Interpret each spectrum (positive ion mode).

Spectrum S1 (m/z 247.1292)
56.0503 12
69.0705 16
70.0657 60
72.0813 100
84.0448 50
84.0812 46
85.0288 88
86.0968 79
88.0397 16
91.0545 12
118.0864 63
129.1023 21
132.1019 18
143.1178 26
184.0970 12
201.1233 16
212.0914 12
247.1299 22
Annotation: C10H19N2O5+; most likely C10H18N2O5 as [M+H]+. No structure assigned. Class: Carboxylic acids and derivatives. Retention time: 45 s.
Peaks:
56.0503 C3H6N+ (C7H13NO5 lost)
69.0705 C5H9+ (C5H10N2O5 lost)
70.0657 C4H8N+ (C6H11NO5 lost)
72.0813 C4H10N+ (C6H9NO5 lost)
84.0448 C4H6NO+ (C6H13NO4 lost)
84.0812 C5H10N+ (C5H9NO5 lost)
85.0288 C4H5O2+ (C6H14N2O3 lost)
86.0968 C5H12N+ (C5H7NO5 lost)
88.0397 C3H6NO2+ (C7H13NO3 lost)
91.0545 C7H7+ (C3H12N2O5 lost)
118.0864 C5H12NO2+ (C5H7NO3 lost)
129.1023 C6H13N2O+ (C4H6O4 lost)
132.1019 C6H14NO2+ (C4H5NO3 lost)
143.1178 C7H15N2O+ (C3H4O4 lost)
184.0970 C9H14NO3+ (CH5NO2 lost)
201.1233 C9H17N2O3+ (CH2O2 lost)
212.0914 C10H14NO4+ (H2O + NH3 lost)
247.1299 precursor
Candidates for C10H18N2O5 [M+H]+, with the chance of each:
gamma-glutamylvaline, CC(C)C(NC(=O)CCC(N)C(=O)O)C(=O)O 0.36
H-glu-val-oh, CC(C)C(NC(=O)C(N)CCC(=O)O)C(=O)O 0.05
2-amino-5-[[(1S)-1-carboxybutyl]amino]-5-oxopentanoic acid, CCCC(NC(=O)CCC(N)C(=O)O)C(=O)O 0.05
none of these 0.54

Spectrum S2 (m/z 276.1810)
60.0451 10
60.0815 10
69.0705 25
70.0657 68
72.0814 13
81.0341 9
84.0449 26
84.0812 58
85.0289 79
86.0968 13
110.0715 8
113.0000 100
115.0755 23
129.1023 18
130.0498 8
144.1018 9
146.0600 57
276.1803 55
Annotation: acylcarnitine; CAR 6:0;O; C13H25NO5; [M+H]+. Retention time: 45 s.
Peaks:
60.0451 C2H6NO+
60.0815 C3H10N+
69.0705 C5H9+
70.0657 C4H8N+
72.0814 C4H10N+
81.0341 C5H5O+ (C8H21NO4 lost)
84.0449 C4H6NO+ (C9H20O4 lost)
84.0812 C5H10N+ (C8H16O5 lost)
85.0289 C4H5O2+ (C9H21NO3 lost)
86.0968 C5H12N+ (C8H14O5 lost)
115.0755 C6H11O2+ (C7H15NO3 lost)
130.0498 C5H8NO3+ (C8H18O2 lost)
144.1018 C7H14NO2+ (C6H12O3 lost)
146.0600 C9H8NO+ (C4H18O4 lost)
276.1803 precursor

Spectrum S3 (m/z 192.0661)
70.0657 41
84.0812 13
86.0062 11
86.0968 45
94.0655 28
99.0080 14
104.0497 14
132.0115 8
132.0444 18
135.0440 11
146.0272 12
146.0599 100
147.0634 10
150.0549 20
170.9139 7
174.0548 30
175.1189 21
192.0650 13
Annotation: The ion is C10H10NO3+. Retention time: 45 s.
Peaks:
94.0655 C6H8N+ (C4H2O3 lost)
99.0080 C4H3O3+ (C6H7N lost)
104.0497 C7H6N+ (C3H4O3 lost)
132.0444 C8H6NO+ (C2H4O2 lost)
135.0440 C8H7O2+ (C2H3NO lost)
146.0599 C9H8NO+ (CH2O2 lost)
150.0549 C8H8NO2+ (C2H2O lost)
174.0548 C10H8NO2+ (H2O lost)
192.0650 precursor

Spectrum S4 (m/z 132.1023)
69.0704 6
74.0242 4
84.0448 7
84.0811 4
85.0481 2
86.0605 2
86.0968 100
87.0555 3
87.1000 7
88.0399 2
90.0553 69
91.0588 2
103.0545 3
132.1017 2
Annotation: The ion is C6H14NO2+. Class: Carboxylic acids and derivatives. Possibly formed in the source. Retention time: 47 s.
Peaks:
69.0704 C5H9+ (CH5NO2 lost)
74.0242 C2H4NO2+ (C4H10 lost)
84.0448 C4H6NO+ (C2H8O lost)
86.0968 C5H12N+ (CH2O2 lost)
90.0553 C3H8NO2+ (C3H6 lost)
132.1017 precursor

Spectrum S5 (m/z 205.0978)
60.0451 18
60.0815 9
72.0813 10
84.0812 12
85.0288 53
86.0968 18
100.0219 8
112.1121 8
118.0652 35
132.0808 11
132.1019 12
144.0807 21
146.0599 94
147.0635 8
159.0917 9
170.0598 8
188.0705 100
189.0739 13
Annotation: C11H12N2O2, [M+H]+: Tryptophan or an isomer (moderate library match). NC(Cc1c[nH]c2ccccc12)C(=O)O Ambiguous: O=C(O)CNCc1c[nH]c2ccccc12 fits too. Class: Organoheterocyclic compounds > Indoles and derivatives. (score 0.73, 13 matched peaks). Retention time: 47 s.
Peaks:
118.0652 C8H8N+ (C3H5NO2 lost)
132.0808 C9H10N+ (C2H3NO2 lost)
144.0807 C10H10N+ (CH3NO2 lost)
146.0599 C9H8NO+ (C2H5NO lost)
159.0917 C10H11N2+ (CH2O2 lost)
170.0598 C11H8NO+ (H2O + NH3 lost)
188.0705 C11H10NO2+ (NH3 lost)

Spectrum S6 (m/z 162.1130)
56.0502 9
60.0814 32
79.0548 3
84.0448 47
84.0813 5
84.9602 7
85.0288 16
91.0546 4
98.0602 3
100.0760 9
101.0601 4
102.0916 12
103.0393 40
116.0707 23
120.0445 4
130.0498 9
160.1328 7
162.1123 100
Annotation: The ion is C7H16NO3+. Retention time: 47 s.
Peaks:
56.0502 C3H6N+ (C4H10O3 lost)
60.0814 C3H10N+ (C4H6O3 lost)
79.0548 C6H7+ (CH9NO3 lost)
84.0448 C4H6NO+ (C3H10O2 lost)
84.0813 C5H10N+ (C2H6O3 lost)
85.0288 C4H5O2+ (C3H11NO lost)
91.0546 C7H7+ (H9NO3 lost)
98.0602 C5H8NO+ (C2H8O2 lost)
100.0760 C5H10NO+ (C2H6O2 lost)
101.0601 C5H9O2+ (C2H7NO lost)
102.0916 C5H12NO+ (C2H4O2 lost)
103.0393 C4H7O3+ (C3H9N lost)
116.0707 C5H10NO2+ (C2H6O lost)
162.1123 precursor

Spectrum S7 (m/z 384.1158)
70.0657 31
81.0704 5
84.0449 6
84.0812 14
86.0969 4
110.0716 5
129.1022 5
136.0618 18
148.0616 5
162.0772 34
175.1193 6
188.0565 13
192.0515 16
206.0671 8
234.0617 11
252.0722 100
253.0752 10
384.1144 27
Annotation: Formula C14H17N5O8, ion [M+H]+. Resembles S-N6-succinyladenosine (n1cnc(NC(CC(=O)O)C(=O)O)c2ncn(C3OC(CO)C(O)C3O)c12) but not peak for peak; possibly an isomer. Belongs to Nucleosides, nucleotides, and analogues > Purine nucleosides. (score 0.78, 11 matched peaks). Retention time: 48 s.

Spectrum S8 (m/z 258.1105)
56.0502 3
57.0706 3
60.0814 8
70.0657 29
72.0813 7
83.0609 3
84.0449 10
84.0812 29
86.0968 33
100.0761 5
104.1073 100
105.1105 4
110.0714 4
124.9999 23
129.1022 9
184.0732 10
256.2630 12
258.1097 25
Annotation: Level 3: C8H20NO6P | [M+H]+ | Glycero-3-phosphocholine or isomer | C[N+](C)(C)CCOP(=O)([O-])OCC(O)CO. (Lipids and lipid-like molecules / Glycerophospholipids). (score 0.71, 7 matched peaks). Retention time: 49 s.
Peaks:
60.0814 C3H10N+ (C5H11O6P lost)
86.0968 C5H12N+ (C3H9O6P lost)
104.1073 C5H14NO+ (C3H7O5P lost)
124.9999 C2H6O4P+ (C6H15NO2 lost)
184.0732 C5H15NO4P+ (C3H6O2 lost)
258.1097 precursor

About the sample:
Source: Mus musculus
Mass spectrometer: Q Exactive Plus
Time: 10 days of treatment
Intestine segment position: A
Treatment: vehicle
Material: large intestine tissue
Health: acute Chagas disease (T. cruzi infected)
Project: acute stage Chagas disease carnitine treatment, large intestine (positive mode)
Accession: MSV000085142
